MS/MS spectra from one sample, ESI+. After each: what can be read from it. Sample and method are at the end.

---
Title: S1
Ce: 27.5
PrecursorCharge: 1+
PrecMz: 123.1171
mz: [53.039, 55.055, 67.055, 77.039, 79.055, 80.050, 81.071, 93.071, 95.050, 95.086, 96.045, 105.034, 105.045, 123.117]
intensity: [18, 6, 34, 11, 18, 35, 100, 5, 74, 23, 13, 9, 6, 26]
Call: The ion is C9H15+. Confidence 0.98.
Peak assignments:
  53.039 C4H5+ loss of C5H10
  55.055 C4H7+ loss of C5H8
  67.055 C5H7+ loss of C4H8
  79.055 C6H7+ loss of C3H8
  81.071 C6H9+ loss of C3H6
  93.071 C7H9+ loss of C2H6
  95.086 C7H11+ loss of C2H4
  123.117 C9H15+ precursor

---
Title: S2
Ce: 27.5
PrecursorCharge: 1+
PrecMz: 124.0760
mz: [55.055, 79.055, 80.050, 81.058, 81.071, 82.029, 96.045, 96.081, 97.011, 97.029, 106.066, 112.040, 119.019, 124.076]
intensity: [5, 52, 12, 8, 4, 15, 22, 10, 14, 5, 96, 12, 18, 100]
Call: The ion is C7H10NO+. Confidence 0.94.
Peak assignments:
  55.055 C4H7+ loss of C3H3NO
  79.055 C6H7+ loss of CH3NO
  80.050 C5H6N+ loss of C2H4O
  81.071 C6H9+ loss of HNCO
  82.029 C4H4NO+ loss of C3H6
  96.045 C5H6NO+ loss of C2H4
  96.081 C6H10N+ loss of CO
  106.066 C7H8N+ loss of H2O
  124.076 C7H10NO+ precursor

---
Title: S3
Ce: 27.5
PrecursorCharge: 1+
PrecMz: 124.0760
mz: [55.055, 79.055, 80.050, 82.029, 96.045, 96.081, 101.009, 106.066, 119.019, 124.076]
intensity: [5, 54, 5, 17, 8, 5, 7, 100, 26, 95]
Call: The ion is C7H10NO+. Confidence 0.94.
Peak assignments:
  55.055 C4H7+ loss of C3H3NO
  79.055 C6H7+ loss of CH3NO
  80.050 C5H6N+ loss of C2H4O
  82.029 C4H4NO+ loss of C3H6
  96.045 C5H6NO+ loss of C2H4
  96.081 C6H10N+ loss of CO
  106.066 C7H8N+ loss of H2O
  124.076 C7H10NO+ precursor

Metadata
Organism listed for the study: Pterocarpus macrocarpus
Mass spectrometer: Q Exactive
Dataset: Reference metabolome of Pterocarpus macrocarpus, several tissues, redundant spectra removed
